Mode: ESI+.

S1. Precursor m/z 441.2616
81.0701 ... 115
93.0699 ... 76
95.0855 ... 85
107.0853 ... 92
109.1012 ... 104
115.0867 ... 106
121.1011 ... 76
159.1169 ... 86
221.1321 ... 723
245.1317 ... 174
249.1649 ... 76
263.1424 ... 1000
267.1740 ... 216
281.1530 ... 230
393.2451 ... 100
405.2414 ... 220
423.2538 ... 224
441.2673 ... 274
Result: Ion formula C27H37O5+; adduct and structure open. Estimated probability 1.00. Eluted at 5.1 min.
Annotated peaks: m/z 81.0701 C6H9+ | m/z 93.0699 C7H9+ | m/z 95.0855 C7H11+ | m/z 107.0853 C8H11+ | m/z 109.1012 C8H13+ | m/z 121.1011 C9H13+ | m/z 159.1169 C12H15+ | m/z 221.1321 C17H17+ | m/z 263.1424 C19H19O+ | m/z 267.1740 C19H23O+ | m/z 281.1530 C19H21O2+ | m/z 405.2414 C27H33O3+ | m/z 423.2538 C27H35O4+ | m/z 441.2673 precursor

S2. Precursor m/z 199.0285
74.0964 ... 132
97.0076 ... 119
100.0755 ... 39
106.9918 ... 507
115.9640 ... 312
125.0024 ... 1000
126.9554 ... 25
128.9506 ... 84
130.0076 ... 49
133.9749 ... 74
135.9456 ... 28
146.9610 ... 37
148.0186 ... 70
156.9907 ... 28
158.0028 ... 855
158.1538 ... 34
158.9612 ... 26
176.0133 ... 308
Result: No confident match or formula. Eluted at 5.1 min.

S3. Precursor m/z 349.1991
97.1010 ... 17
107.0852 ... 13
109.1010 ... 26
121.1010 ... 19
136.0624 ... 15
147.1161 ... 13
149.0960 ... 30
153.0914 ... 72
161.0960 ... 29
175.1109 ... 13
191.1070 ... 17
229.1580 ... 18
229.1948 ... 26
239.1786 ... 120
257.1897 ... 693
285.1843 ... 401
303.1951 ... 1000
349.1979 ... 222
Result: Likely formula C20H28O5 ([M+H]+, ion C20H29O5+). Estimated probability 0.96. Eluted at 5.1 min.
Structure candidates for C20H28O5 [M+H]+, most likely first: Gibberellin A53, C=C1CC23CC1(O)CCC2C1(C)CCCC(C)(C(=O)O)C1C3C(=O)O (14%) | C=C1C(=O)OC23CCC4C(C)(C(=O)O)CCCC4(C)C2CCC1(O)C3 (9%) | other (77%)
Annotated peaks: m/z 153.0914 C9H13O2+ | m/z 239.1786 C18H23+ | m/z 257.1897 C18H25O+ | m/z 285.1843 C19H25O2+ | m/z 303.1951 C19H27O3+ | m/z 349.1979 precursor

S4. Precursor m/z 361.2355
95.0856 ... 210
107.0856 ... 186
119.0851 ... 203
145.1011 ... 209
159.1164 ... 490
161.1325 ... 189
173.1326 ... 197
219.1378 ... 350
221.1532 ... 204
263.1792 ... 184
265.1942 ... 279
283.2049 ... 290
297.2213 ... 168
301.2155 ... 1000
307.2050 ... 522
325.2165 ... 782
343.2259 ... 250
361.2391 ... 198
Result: Ion formula C22H33O4+; adduct and structure open. Estimated probability 0.99. Eluted at 5.2 min.
Annotated peaks: m/z 95.0856 C7H11+ | m/z 107.0856 C8H11+ | m/z 119.0851 C9H11+ | m/z 145.1011 C11H13+ | m/z 159.1164 C12H15+ | m/z 161.1325 C12H17+ | m/z 173.1326 C13H17+ | m/z 219.1378 C14H19O2+ | m/z 221.1532 C14H21O2+ | m/z 263.1792 C20H23+ | m/z 265.1942 C20H25+ | m/z 283.2049 C20H27O+ | m/z 297.2213 C21H29O+ | m/z 301.2155 C20H29O2+ | m/z 307.2050 C22H27O+ | m/z 325.2165 C22H29O2+ | m/z 343.2259 C22H31O3+ | m/z 361.2391 precursor

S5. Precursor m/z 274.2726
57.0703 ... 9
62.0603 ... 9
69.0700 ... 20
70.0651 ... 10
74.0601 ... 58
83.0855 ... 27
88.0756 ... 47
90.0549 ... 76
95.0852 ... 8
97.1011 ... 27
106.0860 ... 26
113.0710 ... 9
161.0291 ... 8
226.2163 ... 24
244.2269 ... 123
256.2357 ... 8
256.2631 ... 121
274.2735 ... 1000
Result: Likely formula C16H35NO2 ([M+H]+, ion C16H36NO2+). Class: Organonitrogen compounds. Estimated probability 0.80. Eluted at 5.2 min.
Structure candidates, most likely first: Lauryldiethanolamine, CCCCCCCCCCCCN(CCO)CCO as [M+H]+ (30%) | Palmitic acid, CCCCCCCCCCCCCCCC(=O)O as [M+NH4]+ (8%) | other (62%)
Annotated peaks: m/z 57.0703 C4H9+ | m/z 62.0603 C2H8NO+ | m/z 69.0700 C5H9+ | m/z 70.0651 C4H8N+ | m/z 74.0601 C3H8NO+ | m/z 83.0855 C6H11+ | m/z 88.0756 C4H10NO+ | m/z 90.0549 C3H8NO2+ | m/z 95.0852 C7H11+ | m/z 97.1011 C7H13+ | m/z 106.0860 C4H12NO2+ | m/z 226.2163 C14H28NO+ | m/z 244.2269 C14H30NO2+ | m/z 256.2631 C16H34NO+ | m/z 274.2735 precursor

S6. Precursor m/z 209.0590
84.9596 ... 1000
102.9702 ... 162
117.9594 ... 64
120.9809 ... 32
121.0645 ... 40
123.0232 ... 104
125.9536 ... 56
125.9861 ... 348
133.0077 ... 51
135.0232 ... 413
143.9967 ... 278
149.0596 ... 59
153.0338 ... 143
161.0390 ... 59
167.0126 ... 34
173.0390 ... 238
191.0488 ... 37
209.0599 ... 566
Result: No annotation. Eluted at 5.2 min.

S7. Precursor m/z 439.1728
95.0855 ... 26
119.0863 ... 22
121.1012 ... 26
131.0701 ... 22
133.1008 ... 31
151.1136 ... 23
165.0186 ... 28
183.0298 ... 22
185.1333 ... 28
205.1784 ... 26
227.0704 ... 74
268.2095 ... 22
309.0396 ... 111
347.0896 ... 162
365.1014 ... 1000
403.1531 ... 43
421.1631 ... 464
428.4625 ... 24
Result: Likely formula C25H26O7 ([M+H]+, ion C25H27O7+). Estimated probability 0.94. Eluted at 5.2 min.
Annotated peaks: m/z 227.0704 C14H11O3+ | m/z 309.0396 C17H9O6+ | m/z 365.1014 C21H17O6+ | m/z 403.1531 C25H23O5+ | m/z 421.1631 C25H25O6+

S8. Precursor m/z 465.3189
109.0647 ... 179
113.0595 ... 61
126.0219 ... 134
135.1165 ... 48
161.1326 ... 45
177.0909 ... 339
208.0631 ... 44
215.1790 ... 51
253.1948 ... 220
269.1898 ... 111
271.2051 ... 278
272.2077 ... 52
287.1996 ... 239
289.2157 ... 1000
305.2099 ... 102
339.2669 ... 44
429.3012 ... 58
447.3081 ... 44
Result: Ion formula C27H45O6+; adduct and structure open. Estimated probability 1.00. Eluted at 5.3 min.
Annotated peaks: m/z 109.0647 C7H9O+ | m/z 113.0595 C6H9O2+ | m/z 135.1165 C10H15+ | m/z 161.1326 C12H17+ | m/z 177.0909 C11H13O2+ | m/z 215.1790 C16H23+ | m/z 253.1948 C19H25+ | m/z 271.2051 C19H27O+ | m/z 287.1996 C19H27O2+ | m/z 289.2157 C19H29O2+ | m/z 305.2099 C19H29O3+ | m/z 339.2669 C24H35O+ | m/z 429.3012 C27H41O4+

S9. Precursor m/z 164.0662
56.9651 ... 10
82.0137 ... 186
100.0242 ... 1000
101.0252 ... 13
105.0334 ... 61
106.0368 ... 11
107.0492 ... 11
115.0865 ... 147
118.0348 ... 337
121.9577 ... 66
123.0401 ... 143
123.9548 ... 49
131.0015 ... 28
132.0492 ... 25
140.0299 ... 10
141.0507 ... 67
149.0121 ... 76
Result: Unknown. Eluted at 5.3 min.

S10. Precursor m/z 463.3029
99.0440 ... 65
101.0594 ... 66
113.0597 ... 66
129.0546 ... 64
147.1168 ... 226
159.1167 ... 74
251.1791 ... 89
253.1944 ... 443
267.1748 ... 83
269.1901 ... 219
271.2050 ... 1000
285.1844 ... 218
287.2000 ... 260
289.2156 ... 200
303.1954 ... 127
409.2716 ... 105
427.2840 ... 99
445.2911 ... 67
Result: Ion formula C27H43O6+; adduct and structure open. Estimated probability 0.94. Eluted at 5.3 min.
Annotated peaks: m/z 99.0440 C5H7O2+ | m/z 101.0594 C5H9O2+ | m/z 113.0597 C6H9O2+ | m/z 129.0546 C6H9O3+ | m/z 147.1168 C11H15+ | m/z 159.1167 C12H15+ | m/z 251.1791 C19H23+ | m/z 253.1944 C19H25+ | m/z 269.1901 C19H25O+ | m/z 271.2050 C19H27O+ | m/z 285.1844 C19H25O2+ | m/z 287.2000 C19H27O2+ | m/z 289.2156 C19H29O2+ | m/z 303.1954 C19H27O3+ | m/z 427.2840 C27H39O4+

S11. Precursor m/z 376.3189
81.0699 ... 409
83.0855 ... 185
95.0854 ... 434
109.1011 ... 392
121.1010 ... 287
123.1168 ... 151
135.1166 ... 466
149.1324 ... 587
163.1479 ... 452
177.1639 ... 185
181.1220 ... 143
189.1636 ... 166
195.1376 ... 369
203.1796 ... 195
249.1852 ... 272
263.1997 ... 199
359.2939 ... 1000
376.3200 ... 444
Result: Ion formula C24H42NO2+; adduct and structure open. Class: Steroids and steroid derivatives. Estimated probability 1.00. Eluted at 5.3 min.
Annotated peaks: m/z 81.0699 C6H9+ | m/z 83.0855 C6H11+ | m/z 95.0854 C7H11+ | m/z 109.1011 C8H13+ | m/z 121.1010 C9H13+ | m/z 123.1168 C9H15+ | m/z 135.1166 C10H15+ | m/z 149.1324 C11H17+ | m/z 163.1479 C12H19+ | m/z 177.1639 C13H21+ | m/z 181.1220 C11H17O2+ | m/z 189.1636 C14H21+ | m/z 195.1376 C12H19O2+ | m/z 203.1796 C15H23+ | m/z 249.1852 C16H25O2+ | m/z 263.1997 C17H27O2+ | m/z 359.2939 C24H39O2+ | m/z 376.3200 precursor

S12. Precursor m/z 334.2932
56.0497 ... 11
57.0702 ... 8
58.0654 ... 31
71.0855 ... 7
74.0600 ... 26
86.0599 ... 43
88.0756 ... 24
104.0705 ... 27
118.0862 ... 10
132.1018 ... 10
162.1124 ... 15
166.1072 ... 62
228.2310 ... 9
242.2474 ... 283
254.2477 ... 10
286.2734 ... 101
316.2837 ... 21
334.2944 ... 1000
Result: Ion formula C18H40NO4+; adduct and structure open. Class: Organonitrogen compounds. Estimated probability 0.99. Eluted at 5.3 min.
Annotated peaks: m/z 56.0497 C3H6N+ | m/z 58.0654 C3H8N+ | m/z 74.0600 C3H8NO+ | m/z 86.0599 C4H8NO+ | m/z 88.0756 C4H10NO+ | m/z 104.0705 C4H10NO2+ | m/z 162.1124 C7H16NO3+ | m/z 166.1072 C6H16NO4+ | m/z 242.2474 C15H32NO+ | m/z 286.2734 C17H36NO2+ | m/z 316.2837 C18H38NO3+ | m/z 334.2944 precursor

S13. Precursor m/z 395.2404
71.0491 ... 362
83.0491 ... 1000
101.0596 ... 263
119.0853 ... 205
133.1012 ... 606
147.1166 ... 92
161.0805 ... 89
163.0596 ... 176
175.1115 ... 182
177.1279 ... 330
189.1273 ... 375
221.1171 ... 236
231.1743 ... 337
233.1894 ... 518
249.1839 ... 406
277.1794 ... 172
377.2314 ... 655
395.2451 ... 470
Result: Ion formula C22H35O6+; adduct and structure open. Estimated probability 0.97. Eluted at 5.4 min.
Annotated peaks: m/z 71.0491 C4H7O+ | m/z 83.0491 C5H7O+ | m/z 101.0596 C5H9O2+ | m/z 119.0853 C9H11+ | m/z 133.1012 C10H13+ | m/z 147.1166 C11H15+ | m/z 161.0805 C7H13O4+ | m/z 163.0596 C6H11O5+ | m/z 175.1115 C12H15O+ | m/z 177.1279 C12H17O+ | m/z 189.1273 C13H17O+ | m/z 221.1171 C13H17O3+ | m/z 231.1743 C16H23O+ | m/z 233.1894 C16H25O+ | m/z 249.1839 C16H25O2+ | m/z 277.1794 C17H25O3+ | m/z 377.2314 C22H33O5+ | m/z 395.2451 precursor

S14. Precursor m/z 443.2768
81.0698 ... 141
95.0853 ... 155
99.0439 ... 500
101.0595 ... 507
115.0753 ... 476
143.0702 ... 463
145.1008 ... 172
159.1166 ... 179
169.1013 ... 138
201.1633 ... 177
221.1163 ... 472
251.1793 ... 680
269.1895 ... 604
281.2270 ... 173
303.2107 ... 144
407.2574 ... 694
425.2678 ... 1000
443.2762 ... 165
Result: Ion formula C27H39O5+; adduct and structure open. Class: Steroids and steroid derivatives. Estimated probability 1.00. Eluted at 5.4 min.
Annotated peaks: m/z 81.0698 C6H9+ | m/z 95.0853 C7H11+ | m/z 99.0439 C5H7O2+ | m/z 101.0595 C5H9O2+ | m/z 115.0753 C6H11O2+ | m/z 143.0702 C7H11O3+ | m/z 145.1008 C11H13+ | m/z 159.1166 C12H15+ | m/z 169.1013 C13H13+ | m/z 201.1633 C15H21+ | m/z 221.1163 C13H17O3+ | m/z 251.1793 C19H23+ | m/z 269.1895 C19H25O+ | m/z 281.2270 C21H29+ | m/z 407.2574 C27H35O3+ | m/z 425.2678 C27H37O4+ | m/z 443.2762 precursor

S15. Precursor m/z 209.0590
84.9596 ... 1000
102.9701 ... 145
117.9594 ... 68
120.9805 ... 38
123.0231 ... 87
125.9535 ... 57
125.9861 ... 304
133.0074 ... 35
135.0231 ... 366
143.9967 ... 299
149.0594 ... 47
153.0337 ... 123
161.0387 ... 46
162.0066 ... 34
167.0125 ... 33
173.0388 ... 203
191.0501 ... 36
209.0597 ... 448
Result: Not annotated. Eluted at 5.4 min.

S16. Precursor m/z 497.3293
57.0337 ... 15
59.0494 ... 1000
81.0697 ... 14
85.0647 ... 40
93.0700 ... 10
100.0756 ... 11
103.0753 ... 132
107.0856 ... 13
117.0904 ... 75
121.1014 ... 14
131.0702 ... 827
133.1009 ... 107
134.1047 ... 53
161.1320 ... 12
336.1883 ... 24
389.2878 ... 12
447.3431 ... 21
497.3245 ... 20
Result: Ion formula C24H49O10+; adduct and structure open. Estimated probability 0.97. Eluted at 5.4 min.
Annotated peaks: m/z 59.0494 C3H7O+ | m/z 103.0753 C5H11O2+ | m/z 117.0904 C6H13O2+ | m/z 131.0702 C6H11O3+ | m/z 133.1009 C10H13+

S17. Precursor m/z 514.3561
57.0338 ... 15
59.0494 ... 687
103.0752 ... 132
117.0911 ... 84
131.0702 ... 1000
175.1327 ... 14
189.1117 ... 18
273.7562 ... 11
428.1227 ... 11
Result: Likely formula C24H48O10 ([M+NH4]+, ion C24H52NO10+). Estimated probability 0.98. Eluted at 5.4 min.
Structure candidates for C24H48O10 [M+NH4]+, most likely first: CC(O)COC(C)COC(C)COC(C)COC(C)COC(C)COC(C)COC(C)C(=O)O (in silico) (16%) | CC(O)COC(C)COC(C)COC(C)C(=O)OC(C)COC(C)COC(C)COC(C)CO (8%) | CC(O)COC(C)COC(C)COC(C)COC(C)COC(C)COC(C)COCCC(=O)O (4%) | other (72%)
Annotated peaks: m/z 59.0494 C3H7O+ | m/z 103.0752 C5H11O2+ | m/z 117.0911 C6H13O2+ | m/z 131.0702 C6H11O3+

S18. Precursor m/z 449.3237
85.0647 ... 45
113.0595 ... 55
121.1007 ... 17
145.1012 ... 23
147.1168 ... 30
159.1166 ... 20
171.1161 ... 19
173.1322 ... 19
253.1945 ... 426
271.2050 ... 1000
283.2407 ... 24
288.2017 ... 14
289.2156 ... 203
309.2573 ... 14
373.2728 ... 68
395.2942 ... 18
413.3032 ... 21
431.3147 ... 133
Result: Ion formula C27H45O5+; adduct and structure open. Class: Steroids and steroid derivatives. Estimated probability 1.00. Eluted at 5.4 min.
Annotated peaks: m/z 85.0647 C5H9O+ | m/z 113.0595 C6H9O2+ | m/z 271.2050 C19H27O+ | m/z 289.2156 C19H29O2+ | m/z 373.2728 C24H37O3+ | m/z 431.3147 C27H43O4+

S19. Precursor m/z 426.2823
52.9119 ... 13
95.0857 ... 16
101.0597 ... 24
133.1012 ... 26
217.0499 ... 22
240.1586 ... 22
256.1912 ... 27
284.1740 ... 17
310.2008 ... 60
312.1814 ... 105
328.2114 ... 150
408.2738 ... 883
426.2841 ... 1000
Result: Ion C23H40NO6+; neutral C23H39NO6, RDBE 5; structure open. Eluted at 5.4 min.
Annotated peaks: m/z 310.2008 C17H28NO4+ | m/z 312.1814 C16H26NO5+ | m/z 328.2114 C17H30NO5+ | m/z 408.2738 C23H38NO5+ | m/z 426.2841 precursor

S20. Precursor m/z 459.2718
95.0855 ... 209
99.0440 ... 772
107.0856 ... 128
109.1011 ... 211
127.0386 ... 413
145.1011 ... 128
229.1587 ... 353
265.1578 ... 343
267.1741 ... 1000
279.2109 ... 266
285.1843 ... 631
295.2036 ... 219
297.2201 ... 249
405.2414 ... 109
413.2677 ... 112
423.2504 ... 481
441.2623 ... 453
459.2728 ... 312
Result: Ion formula C27H39O6+; adduct and structure open. Estimated probability 1.00. Eluted at 5.6 min.
Annotated peaks: m/z 95.0855 C7H11+ | m/z 99.0440 C5H7O2+ | m/z 107.0856 C8H11+ | m/z 109.1011 C8H13+ | m/z 127.0386 C6H7O3+ | m/z 145.1011 C11H13+ | m/z 229.1587 C16H21O+ | m/z 265.1578 C19H21O+ | m/z 267.1741 C19H23O+ | m/z 279.2109 C21H27+ | m/z 285.1843 C19H25O2+ | m/z 297.2201 C21H29O+ | m/z 405.2414 C27H33O3+ | m/z 413.2677 C26H37O4+ | m/z 441.2623 C27H37O5+ | m/z 459.2728 precursor

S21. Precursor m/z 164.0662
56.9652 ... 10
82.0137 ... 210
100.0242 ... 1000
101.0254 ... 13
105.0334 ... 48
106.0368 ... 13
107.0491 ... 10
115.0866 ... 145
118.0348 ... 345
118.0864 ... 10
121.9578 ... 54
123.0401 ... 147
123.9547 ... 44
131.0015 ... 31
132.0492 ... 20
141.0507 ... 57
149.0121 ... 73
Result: Not annotated. Eluted at 5.7 min.

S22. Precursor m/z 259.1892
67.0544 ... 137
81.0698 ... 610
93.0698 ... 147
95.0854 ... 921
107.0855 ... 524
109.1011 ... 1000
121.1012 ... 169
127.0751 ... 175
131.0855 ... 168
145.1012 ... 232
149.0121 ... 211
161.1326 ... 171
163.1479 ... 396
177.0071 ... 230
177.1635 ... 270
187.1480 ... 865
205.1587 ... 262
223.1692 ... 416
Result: Likely formula C14H26O4 ([M+H]+, ion C14H27O4+). Estimated probability 0.99. Eluted at 5.7 min.
Annotated peaks: m/z 67.0544 C5H7+ | m/z 81.0698 C6H9+ | m/z 93.0698 C7H9+ | m/z 95.0854 C7H11+ | m/z 107.0855 C8H11+ | m/z 109.1011 C8H13+ | m/z 121.1012 C9H13+ | m/z 127.0751 C7H11O2+ | m/z 131.0855 C10H11+ | m/z 145.1012 C11H13+ | m/z 161.1326 C12H17+ | m/z 163.1479 C12H19+ | m/z 177.1635 C13H21+ | m/z 187.1480 C14H19+ | m/z 205.1587 C14H21O+ | m/z 223.1692 C14H23O2+

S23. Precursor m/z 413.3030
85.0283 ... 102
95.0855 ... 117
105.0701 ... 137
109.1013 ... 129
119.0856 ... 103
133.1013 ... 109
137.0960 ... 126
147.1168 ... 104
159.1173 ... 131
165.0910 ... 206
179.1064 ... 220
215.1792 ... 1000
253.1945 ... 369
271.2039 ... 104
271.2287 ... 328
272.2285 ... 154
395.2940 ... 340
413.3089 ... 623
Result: Unassigned. Eluted at 5.7 min.

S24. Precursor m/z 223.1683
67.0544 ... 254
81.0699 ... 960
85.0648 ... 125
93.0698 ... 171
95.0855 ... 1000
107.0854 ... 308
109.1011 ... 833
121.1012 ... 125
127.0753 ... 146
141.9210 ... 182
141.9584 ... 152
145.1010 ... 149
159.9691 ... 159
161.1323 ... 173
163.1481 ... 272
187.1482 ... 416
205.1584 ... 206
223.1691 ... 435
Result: Ion formula C14H23O2+; adduct and structure open. Estimated probability 1.00. May be an in-source fragment of S22. Eluted at 5.7 min.
Annotated peaks: m/z 67.0544 C5H7+ | m/z 81.0699 C6H9+ | m/z 85.0648 C5H9O+ | m/z 93.0698 C7H9+ | m/z 95.0855 C7H11+ | m/z 107.0854 C8H11+ | m/z 109.1011 C8H13+ | m/z 121.1012 C9H13+ | m/z 127.0753 C7H11O2+ | m/z 145.1010 C11H13+ | m/z 161.1323 C12H17+ | m/z 163.1481 C12H19+ | m/z 187.1482 C14H19+ | m/z 205.1584 C14H21O+ | m/z 223.1691 precursor

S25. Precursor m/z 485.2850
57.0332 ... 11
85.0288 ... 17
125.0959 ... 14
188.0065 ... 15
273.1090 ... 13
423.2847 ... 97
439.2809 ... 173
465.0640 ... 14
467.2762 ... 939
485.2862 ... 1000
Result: Ion formula C27H42NaO6+; adduct and structure open. Estimated probability 0.90. Eluted at 5.7 min.
Structure candidates for C27H42O6 [M+Na]+, most likely first: shidasterone, CC1(C)CCC(C(C)(O)C2CCC3(O)C4=CC(=O)C5CC(O)C(O)CC5(C)C4CCC23C)O1 (12%) | other (88%)
Annotated peaks: m/z 439.2809 C26H40NaO4+ | m/z 467.2762 C27H40NaO5+ | m/z 485.2862 precursor

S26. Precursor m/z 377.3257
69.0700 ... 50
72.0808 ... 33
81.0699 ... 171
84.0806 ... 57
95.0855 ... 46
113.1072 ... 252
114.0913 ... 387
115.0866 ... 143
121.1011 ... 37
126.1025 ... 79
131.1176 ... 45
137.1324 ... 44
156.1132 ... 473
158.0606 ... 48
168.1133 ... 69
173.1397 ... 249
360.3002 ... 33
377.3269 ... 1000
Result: Tentative composition C22H41N4O+. Estimated probability 0.61. Eluted at 5.8 min.
Annotated peaks: m/z 69.0700 C5H9+ | m/z 72.0808 C4H10N+ | m/z 81.0699 C6H9+ | m/z 84.0806 C5H10N+ | m/z 95.0855 C7H11+ | m/z 113.1072 C6H13N2+ | m/z 114.0913 C6H12NO+ | m/z 115.0866 C5H11N2O+ | m/z 121.1011 C9H13+ | m/z 126.1025 C6H12N3+ | m/z 131.1176 C6H15N2O+ | m/z 137.1324 C10H17+ | m/z 156.1132 C7H14N3O+ | m/z 158.0606 C10H8NO+ | m/z 168.1133 C8H14N3O+ | m/z 173.1397 C7H17N4O+ | m/z 360.3002 C22H38N3O+ | m/z 377.3269 precursor

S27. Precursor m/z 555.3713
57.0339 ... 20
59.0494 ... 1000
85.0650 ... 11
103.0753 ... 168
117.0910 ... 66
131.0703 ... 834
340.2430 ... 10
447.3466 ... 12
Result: Ion formula C27H55O11+; adduct and structure open. Estimated probability 0.96. Eluted at 5.8 min.
Annotated peaks: m/z 59.0494 C3H7O+ | m/z 103.0753 C5H11O2+ | m/z 117.0910 C6H13O2+ | m/z 131.0703 C6H11O3+

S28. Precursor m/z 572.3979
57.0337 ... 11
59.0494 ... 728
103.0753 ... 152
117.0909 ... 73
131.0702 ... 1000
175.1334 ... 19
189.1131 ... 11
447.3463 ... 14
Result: Likely formula C27H54O11 ([M+NH4]+, ion C27H58NO11+). Estimated probability 0.99. Eluted at 5.8 min.
Structure candidates for C27H54O11 [M+NH4]+, most likely first: CC(O)COC(C)COC(C)COC(C)COC(C)COC(C)COC(C)COC(C)COC(C)C(=O)O (in silico) (10%) | CC(O)COC(C)COC(C)COC(C)C(=O)OC(C)COC(C)COC(C)COC(C)COC(C)CO (8%) | CC(O)COC(C)COC(C)COC(C)COC(C)COC(C)COC(C)COC(C)COCCC(=O)O (7%) | other (75%)
Annotated peaks: m/z 59.0494 C3H7O+ | m/z 103.0753 C5H11O2+ | m/z 117.0909 C6H13O2+ | m/z 131.0702 C6H11O3+

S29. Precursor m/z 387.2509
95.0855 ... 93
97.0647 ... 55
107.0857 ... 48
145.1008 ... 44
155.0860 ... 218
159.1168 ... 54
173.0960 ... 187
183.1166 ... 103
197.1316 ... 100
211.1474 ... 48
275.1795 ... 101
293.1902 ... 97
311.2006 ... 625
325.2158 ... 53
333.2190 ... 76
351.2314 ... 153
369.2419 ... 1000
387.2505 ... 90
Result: Ion formula C24H35O4+; adduct and structure open. Class: Steroids and steroid derivatives. Estimated probability 1.00. Eluted at 5.8 min.
Annotated peaks: m/z 95.0855 C7H11+ | m/z 97.0647 C6H9O+ | m/z 107.0857 C8H11+ | m/z 145.1008 C11H13+ | m/z 155.0860 C12H11+ | m/z 159.1168 C12H15+ | m/z 173.0960 C12H13O+ | m/z 183.1166 C14H15+ | m/z 197.1316 C15H17+ | m/z 211.1474 C16H19+ | m/z 275.1795 C21H23+ | m/z 293.1902 C21H25O+ | m/z 311.2006 C21H27O2+ | m/z 325.2158 C22H29O2+ | m/z 351.2314 C24H31O2+ | m/z 369.2419 C24H33O3+ | m/z 387.2505 precursor

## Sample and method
Sample origin: Ovis aries
Instrument: Q Exactive
Material: feces
Method: LC-MS/MS, Q Exactive, DDA
Extract: 50% methanol
Title: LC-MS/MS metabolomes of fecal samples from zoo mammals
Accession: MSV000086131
